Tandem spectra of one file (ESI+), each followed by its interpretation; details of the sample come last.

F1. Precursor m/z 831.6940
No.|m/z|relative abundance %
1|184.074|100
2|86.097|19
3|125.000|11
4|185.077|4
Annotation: The ion is C47H96N2O7P+. This ion alone may not settle the call. Elutes at 13.8 min.
Peaks:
- 184.074 = C5H15NO4P+
- 125.000 = C2H6O4P+
- 86.097 = C5H12N+

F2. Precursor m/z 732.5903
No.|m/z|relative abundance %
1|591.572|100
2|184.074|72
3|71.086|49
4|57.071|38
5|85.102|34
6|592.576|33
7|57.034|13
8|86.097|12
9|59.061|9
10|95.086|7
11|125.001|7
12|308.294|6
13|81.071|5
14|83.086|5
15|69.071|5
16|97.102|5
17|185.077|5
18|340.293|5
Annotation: The ion is C41H83NO7P+. Elutes at 14.0 min.
Peaks:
- 591.572 = C39H75O3+
- 308.294 = C20H38NO+
- 184.074 = C5H15NO4P+
- 125.001 = C2H6O4P+
- 97.102 = C7H13+
- 95.086 = C7H11+
- 86.097 = C5H12N+
- 85.102 = C6H13+
- 83.086 = C6H11+
- 81.071 = C6H9+
- 71.086 = C5H11+
- 69.071 = C5H9+
- 57.071 = C4H9+
- 57.034 = C3H5O+

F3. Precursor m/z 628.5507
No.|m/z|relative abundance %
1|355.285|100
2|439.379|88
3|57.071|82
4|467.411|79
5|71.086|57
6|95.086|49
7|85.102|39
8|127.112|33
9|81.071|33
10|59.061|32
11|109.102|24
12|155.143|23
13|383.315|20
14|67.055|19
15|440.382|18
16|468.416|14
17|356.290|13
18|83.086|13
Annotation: Level 3: TG 34:0 | C37H70O6 | [M+NH4]+. Elutes at 14.1 min.
Peaks:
- 467.411 = C29H55O4+
- 439.379 = C27H51O4+
- 355.285 = C21H39O4+
- 155.143 = C10H19O+
- 127.112 = C8H15O+
- 109.102 = C8H13+
- 95.086 = C7H11+
- 85.102 = C6H13+
- 83.086 = C6H11+
- 81.071 = C6H9+
- 71.086 = C5H11+
- 67.055 = C5H7+
- 57.071 = C4H9+

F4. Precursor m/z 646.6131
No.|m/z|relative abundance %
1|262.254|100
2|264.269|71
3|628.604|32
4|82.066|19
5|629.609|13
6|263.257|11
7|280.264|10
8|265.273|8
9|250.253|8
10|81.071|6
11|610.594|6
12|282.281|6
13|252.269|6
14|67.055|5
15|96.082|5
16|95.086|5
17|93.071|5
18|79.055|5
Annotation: Level 3: Cer 42:3;O2 | C42H79NO3 | [M+H]+. Elutes at 14.1 min.
Peaks:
- 628.604 = C42H78NO2+ loss of H2O
- 610.594 = C42H76NO+ loss of 2 H2O
- 282.281 = C18H36NO+
- 280.264 = C18H34NO+
- 264.269 = C18H34N+
- 262.254 = C18H32N+
- 252.269 = C17H34N+
- 250.253 = C17H32N+
- 96.082 = C6H10N+
- 95.086 = C7H11+
- 93.071 = C7H9+
- 82.066 = C5H8N+
- 81.071 = C6H9+
- 79.055 = C6H7+
- 67.055 = C5H7+

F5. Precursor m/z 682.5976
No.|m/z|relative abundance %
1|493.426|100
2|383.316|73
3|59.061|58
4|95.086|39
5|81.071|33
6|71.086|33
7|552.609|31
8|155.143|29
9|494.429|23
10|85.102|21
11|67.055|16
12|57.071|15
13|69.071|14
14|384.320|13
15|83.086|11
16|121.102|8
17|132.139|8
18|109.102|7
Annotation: The ion is C41H80NO6+. Elutes at 14.6 min.
Peaks:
- 552.609 = C37H78NO+
- 493.426 = C31H57O4+
- 383.316 = C23H43O4+
- 155.143 = C10H19O+
- 121.102 = C9H13+
- 109.102 = C8H13+
- 95.086 = C7H11+
- 85.102 = C6H13+
- 83.086 = C6H11+
- 81.071 = C6H9+
- 71.086 = C5H11+
- 69.071 = C5H9+
- 67.055 = C5H7+
- 57.071 = C4H9+

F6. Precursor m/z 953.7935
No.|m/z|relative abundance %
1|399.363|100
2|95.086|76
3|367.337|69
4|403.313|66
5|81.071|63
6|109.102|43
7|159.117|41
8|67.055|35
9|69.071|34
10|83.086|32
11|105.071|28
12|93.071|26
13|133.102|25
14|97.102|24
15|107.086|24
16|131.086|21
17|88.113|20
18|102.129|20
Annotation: The ion is C59H105N2O7+. This ion alone may not settle the call. Elutes at 14.8 min.
Peaks:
- 403.313 = C28H39N2+
- 159.117 = C12H15+
- 133.102 = C10H13+
- 131.086 = C10H11+
- 109.102 = C8H13+
- 107.086 = C8H11+
- 105.071 = C8H9+
- 102.129 = C6H16N+
- 97.102 = C7H13+
- 95.086 = C7H11+
- 93.071 = C7H9+
- 88.113 = C5H14N+
- 83.086 = C6H11+
- 81.071 = C6H9+
- 69.071 = C5H9+
- 67.055 = C5H7+

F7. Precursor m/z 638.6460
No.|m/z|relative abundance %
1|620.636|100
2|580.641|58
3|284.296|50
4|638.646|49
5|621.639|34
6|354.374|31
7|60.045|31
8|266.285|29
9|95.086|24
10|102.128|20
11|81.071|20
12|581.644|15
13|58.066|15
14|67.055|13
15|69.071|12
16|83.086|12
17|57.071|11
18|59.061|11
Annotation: Likely formula C41H83NO3 ([M+H]+, ion C41H84NO3+). Elutes at 15.0 min.
Peaks:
- 638.646 = C41H84NO3+ (precursor)
- 620.636 = C41H82NO2+ loss of H2O
- 580.641 = C39H82NO+ loss of C2H2O2
- 354.374 = C23H48NO+
- 284.296 = C18H38NO+
- 266.285 = C18H36N+
- 102.128 = C6H16N+
- 95.086 = C7H11+
- 83.086 = C6H11+
- 81.071 = C6H9+
- 69.071 = C5H9+
- 67.055 = C5H7+
- 60.045 = C2H6NO+
- 58.066 = C3H8N+
- 57.071 = C4H9+

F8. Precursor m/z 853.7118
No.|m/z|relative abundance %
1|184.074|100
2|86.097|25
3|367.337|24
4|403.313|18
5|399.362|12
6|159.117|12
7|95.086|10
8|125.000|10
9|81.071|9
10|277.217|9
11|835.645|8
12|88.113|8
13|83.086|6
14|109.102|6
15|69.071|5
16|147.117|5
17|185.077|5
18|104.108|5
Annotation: Formula only (level 4): ion C50H98N2O6P+; adduct uncertain. Elutes at 15.2 min.
Peaks:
- 277.217 = C18H29O2+
- 184.074 = C5H15NO4P+
- 159.117 = C12H15+
- 147.117 = C11H15+
- 125.000 = C2H6O4P+
- 109.102 = C8H13+
- 104.108 = C5H14NO+
- 95.086 = C7H11+
- 88.113 = C5H14N+
- 86.097 = C5H12N+
- 83.086 = C6H11+
- 81.071 = C6H9+
- 69.071 = C5H9+

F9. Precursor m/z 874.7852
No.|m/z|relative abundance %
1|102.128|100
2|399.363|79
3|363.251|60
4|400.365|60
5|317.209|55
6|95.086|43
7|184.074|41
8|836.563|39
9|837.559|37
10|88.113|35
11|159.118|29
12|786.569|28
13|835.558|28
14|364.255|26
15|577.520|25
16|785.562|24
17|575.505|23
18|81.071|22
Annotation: Level 4: C55H104NO6+. Elutes at 15.4 min.
Peaks:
- 577.520 = C37H69O4+
- 575.505 = C37H67O4+
- 399.363 = C28H47O+
- 184.074 = C9H12O4+•
- 159.118 = C12H15+
- 102.128 = C6H16N+
- 95.086 = C7H11+
- 88.113 = C5H14N+
- 81.071 = C6H9+

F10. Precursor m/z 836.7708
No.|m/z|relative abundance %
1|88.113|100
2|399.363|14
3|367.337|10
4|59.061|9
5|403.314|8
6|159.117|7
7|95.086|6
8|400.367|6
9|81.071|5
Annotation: The ion is C52H102NO6+. Likely class: Glycerolipids. Elutes at 15.8 min.
Peaks:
- 399.363 = C28H47O+
- 367.337 = C27H43+
- 159.117 = C12H15+
- 95.086 = C7H11+
- 81.071 = C6H9+

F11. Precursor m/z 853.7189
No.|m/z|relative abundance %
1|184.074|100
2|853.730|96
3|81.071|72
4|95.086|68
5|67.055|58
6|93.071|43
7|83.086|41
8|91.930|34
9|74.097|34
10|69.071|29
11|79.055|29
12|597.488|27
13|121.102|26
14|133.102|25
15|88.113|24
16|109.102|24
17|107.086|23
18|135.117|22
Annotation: The ion is best explained as C50H98N2O6P+. Elutes at 15.9 min.
Peaks:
- 853.730 = C50H98N2O6P+ (precursor)
- 184.074 = C5H15NO4P+
- 135.117 = C10H15+
- 133.102 = C10H13+
- 121.102 = C9H13+
- 109.102 = C8H13+
- 107.086 = C8H11+
- 95.086 = C7H11+
- 93.071 = C7H9+
- 88.113 = C5H14N+
- 83.086 = C6H11+
- 81.071 = C6H9+
- 79.055 = C6H7+
- 74.097 = C4H12N+
- 69.071 = C5H9+
- 67.055 = C5H7+

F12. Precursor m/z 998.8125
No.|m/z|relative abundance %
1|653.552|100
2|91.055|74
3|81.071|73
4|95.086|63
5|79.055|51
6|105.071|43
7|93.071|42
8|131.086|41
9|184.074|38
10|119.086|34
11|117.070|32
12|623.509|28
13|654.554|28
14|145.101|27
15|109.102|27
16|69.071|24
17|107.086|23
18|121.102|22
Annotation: Formula only (level 4): ion C65H108NO6+; adduct uncertain. Elutes at 16.1 min.
Peaks:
- 653.552 = C43H73O4+
- 623.509 = C41H67O4+
- 184.074 = C9H12O4+•
- 145.101 = C11H13+
- 131.086 = C10H11+
- 121.102 = C9H13+
- 119.086 = C9H11+
- 117.070 = C9H9+
- 109.102 = C8H13+
- 107.086 = C8H11+
- 105.071 = C8H9+
- 95.086 = C7H11+
- 93.071 = C7H9+
- 91.055 = C7H7+
- 81.071 = C6H9+
- 79.055 = C6H7+
- 69.071 = C5H9+

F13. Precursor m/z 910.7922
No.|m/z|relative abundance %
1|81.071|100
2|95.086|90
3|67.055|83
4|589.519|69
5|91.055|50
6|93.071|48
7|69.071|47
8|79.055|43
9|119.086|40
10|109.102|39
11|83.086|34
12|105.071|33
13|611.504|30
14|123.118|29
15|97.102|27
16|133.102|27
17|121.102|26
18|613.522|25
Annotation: Likely formula C58H100O6 ([M+NH4]+, ion C58H104NO6+). Likely class: Glycerolipids. Elutes at 16.2 min.
Peaks:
- 613.522 = C40H69O4+
- 611.504 = C40H67O4+
- 589.519 = C38H69O4+
- 133.102 = C10H13+
- 123.118 = C9H15+
- 121.102 = C9H13+
- 119.086 = C9H11+
- 109.102 = C8H13+
- 105.071 = C8H9+
- 97.102 = C7H13+
- 95.086 = C7H11+
- 93.071 = C7H9+
- 91.055 = C7H7+
- 83.086 = C6H11+
- 81.071 = C6H9+
- 79.055 = C6H7+
- 69.071 = C5H9+
- 67.055 = C5H7+

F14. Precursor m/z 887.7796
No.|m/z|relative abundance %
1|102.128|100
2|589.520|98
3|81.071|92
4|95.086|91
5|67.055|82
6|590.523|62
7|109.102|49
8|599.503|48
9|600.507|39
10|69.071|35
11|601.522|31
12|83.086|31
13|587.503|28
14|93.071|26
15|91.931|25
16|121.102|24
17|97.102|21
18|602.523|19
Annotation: The ion is C55H103N2O6+. This ion alone may not settle the call. Elutes at 16.3 min.
Peaks:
- 121.102 = C9H13+
- 109.102 = C8H13+
- 102.128 = C6H16N+
- 97.102 = C7H13+
- 95.086 = C7H11+
- 93.071 = C7H9+
- 83.086 = C6H11+
- 81.071 = C6H9+
- 69.071 = C5H9+
- 67.055 = C5H7+

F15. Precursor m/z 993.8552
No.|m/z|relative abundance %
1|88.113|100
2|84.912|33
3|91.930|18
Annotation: The ion is C63H113N2O6+. This ion alone may not settle the call. Elutes at 16.6 min.
Peaks:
- 88.113 = C5H14N+

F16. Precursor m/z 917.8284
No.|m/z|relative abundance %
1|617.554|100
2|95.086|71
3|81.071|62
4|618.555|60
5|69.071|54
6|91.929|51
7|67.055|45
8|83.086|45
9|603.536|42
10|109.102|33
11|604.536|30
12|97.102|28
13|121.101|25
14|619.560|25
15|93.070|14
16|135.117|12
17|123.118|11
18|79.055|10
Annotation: The ion is C57H109N2O6+. This ion alone may not settle the call. Elutes at 16.9 min.
Peaks:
- 604.536 = C38H70NO4+
- 135.117 = C10H15+
- 123.118 = C9H15+
- 121.101 = C9H13+
- 109.102 = C8H13+
- 97.102 = C7H13+
- 95.086 = C7H11+
- 93.070 = C7H9+
- 83.086 = C6H11+
- 81.071 = C6H9+
- 79.055 = C6H7+
- 69.071 = C5H9+
- 67.055 = C5H7+

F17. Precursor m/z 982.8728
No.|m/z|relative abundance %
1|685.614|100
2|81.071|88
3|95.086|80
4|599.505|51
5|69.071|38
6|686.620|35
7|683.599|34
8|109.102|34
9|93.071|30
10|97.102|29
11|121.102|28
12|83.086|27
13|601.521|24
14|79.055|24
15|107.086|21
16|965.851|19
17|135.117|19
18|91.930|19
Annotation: Likely formula C63H112O6 ([M+NH4]+, ion C63H116NO6+). Elutes at 17.1 min.
Peaks:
- 685.614 = C45H81O4+
- 683.599 = C45H79O4+
- 601.521 = C39H69O4+
- 599.505 = C39H67O4+
- 135.117 = C10H15+
- 121.102 = C9H13+
- 109.102 = C8H13+
- 107.086 = C8H11+
- 97.102 = C7H13+
- 95.086 = C7H11+
- 93.071 = C7H9+
- 83.086 = C6H11+
- 81.071 = C6H9+
- 79.055 = C6H7+
- 69.071 = C5H9+

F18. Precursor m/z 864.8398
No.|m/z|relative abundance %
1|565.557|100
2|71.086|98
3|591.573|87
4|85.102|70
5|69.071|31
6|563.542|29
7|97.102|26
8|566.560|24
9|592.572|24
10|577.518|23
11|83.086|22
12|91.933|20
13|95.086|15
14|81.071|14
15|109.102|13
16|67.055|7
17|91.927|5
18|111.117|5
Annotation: The ion is C55H110NO5+. Likely class: Glycerolipids. Elutes at 17.5 min.
Peaks:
- 592.572 = C38H74NO3+
- 591.573 = C39H75O3+
- 565.557 = C37H73O3+
- 563.542 = C37H71O3+
- 111.117 = C8H15+
- 109.102 = C8H13+
- 97.102 = C7H13+
- 95.086 = C7H11+
- 85.102 = C6H13+
- 83.086 = C6H11+
- 81.071 = C6H9+
- 71.086 = C5H11+
- 69.071 = C5H9+
- 67.055 = C5H7+

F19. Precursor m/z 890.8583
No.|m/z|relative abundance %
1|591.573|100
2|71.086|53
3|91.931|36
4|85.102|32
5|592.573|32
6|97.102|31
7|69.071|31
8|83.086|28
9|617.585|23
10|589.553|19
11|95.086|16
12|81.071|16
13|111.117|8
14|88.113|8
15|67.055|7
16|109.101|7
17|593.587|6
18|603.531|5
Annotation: Ion formula probably C57H112NO5+. Elutes at 17.5 min.
Peaks:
- 593.587 = C39H77O3+
- 591.573 = C39H75O3+
- 111.117 = C8H15+
- 109.101 = C8H13+
- 97.102 = C7H13+
- 95.086 = C7H11+
- 85.102 = C6H13+
- 83.086 = C6H11+
- 81.071 = C6H9+
- 71.086 = C5H11+
- 69.071 = C5H9+
- 67.055 = C5H7+

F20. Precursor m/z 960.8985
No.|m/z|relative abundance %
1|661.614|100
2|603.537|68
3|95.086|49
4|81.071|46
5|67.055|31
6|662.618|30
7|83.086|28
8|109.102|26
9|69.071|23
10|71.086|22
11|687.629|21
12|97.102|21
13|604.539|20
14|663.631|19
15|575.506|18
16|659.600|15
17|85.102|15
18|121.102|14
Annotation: triacylglycerol; TG 58:2; C61H114O6; [M+NH4]+. Only the total of carbons and double bonds is known. Elutes at 17.6 min.
Peaks:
- 687.629 = C45H83O4+
- 663.631 = C43H83O4+
- 661.614 = C43H81O4+
- 659.600 = C43H79O4+
- 603.537 = C39H71O4+
- 575.506 = C37H67O4+
- 121.102 = C9H13+
- 109.102 = C8H13+
- 97.102 = C7H13+
- 95.086 = C7H11+
- 85.102 = C6H13+
- 83.086 = C6H11+
- 81.071 = C6H9+
- 71.086 = C5H11+
- 69.071 = C5H9+
- 67.055 = C5H7+

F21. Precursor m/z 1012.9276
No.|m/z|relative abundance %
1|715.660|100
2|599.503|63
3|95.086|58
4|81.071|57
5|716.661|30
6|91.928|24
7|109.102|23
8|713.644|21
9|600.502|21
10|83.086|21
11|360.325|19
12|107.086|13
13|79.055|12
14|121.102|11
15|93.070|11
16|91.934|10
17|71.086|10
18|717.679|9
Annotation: The ion is C65H122NO6+. Elutes at 17.7 min.
Peaks:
- 717.679 = C47H89O4+
- 715.660 = C47H87O4+
- 713.644 = C47H85O4+
- 600.502 = C38H66NO4+
- 599.503 = C39H67O4+
- 121.102 = C9H13+
- 109.102 = C8H13+
- 107.086 = C8H11+
- 95.086 = C7H11+
- 93.070 = C7H9+
- 83.086 = C6H11+
- 81.071 = C6H9+
- 79.055 = C6H7+
- 71.086 = C5H11+

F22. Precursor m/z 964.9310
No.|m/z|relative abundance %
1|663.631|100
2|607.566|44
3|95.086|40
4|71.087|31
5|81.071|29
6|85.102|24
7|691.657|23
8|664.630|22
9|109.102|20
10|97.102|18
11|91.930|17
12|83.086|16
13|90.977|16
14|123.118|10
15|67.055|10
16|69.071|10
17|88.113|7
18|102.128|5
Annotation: The ion is C61H122NO6+. Likely class: Glycerolipids. Elutes at 18.1 min.
Peaks:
- 664.630 = C42H82NO4+
- 663.631 = C43H83O4+
- 607.566 = C39H75O4+
- 123.118 = C9H15+
- 109.102 = C8H13+
- 97.102 = C7H13+
- 95.086 = C7H11+
- 85.102 = C6H13+
- 83.086 = C6H11+
- 81.071 = C6H9+
- 71.087 = C5H11+
- 69.071 = C5H9+
- 67.055 = C5H7+

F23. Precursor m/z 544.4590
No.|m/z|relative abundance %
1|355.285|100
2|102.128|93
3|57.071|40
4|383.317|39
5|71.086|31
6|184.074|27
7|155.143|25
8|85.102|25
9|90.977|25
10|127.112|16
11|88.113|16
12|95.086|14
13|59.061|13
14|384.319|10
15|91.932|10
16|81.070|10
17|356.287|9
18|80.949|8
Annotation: The ion is C31H62NO6+. Elutes at 18.8 min.
Peaks:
- 383.317 = C23H43O4+
- 355.285 = C21H39O4+
- 184.074 = C9H12O4+•
- 155.143 = C10H19O+
- 127.112 = C8H15O+
- 95.086 = C7H11+
- 85.102 = C6H13+
- 81.070 = C6H9+
- 71.086 = C5H11+
- 57.071 = C4H9+

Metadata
Organism or sample type: Homo sapiens
Mass spectrometer: Q-Exactive
Preparation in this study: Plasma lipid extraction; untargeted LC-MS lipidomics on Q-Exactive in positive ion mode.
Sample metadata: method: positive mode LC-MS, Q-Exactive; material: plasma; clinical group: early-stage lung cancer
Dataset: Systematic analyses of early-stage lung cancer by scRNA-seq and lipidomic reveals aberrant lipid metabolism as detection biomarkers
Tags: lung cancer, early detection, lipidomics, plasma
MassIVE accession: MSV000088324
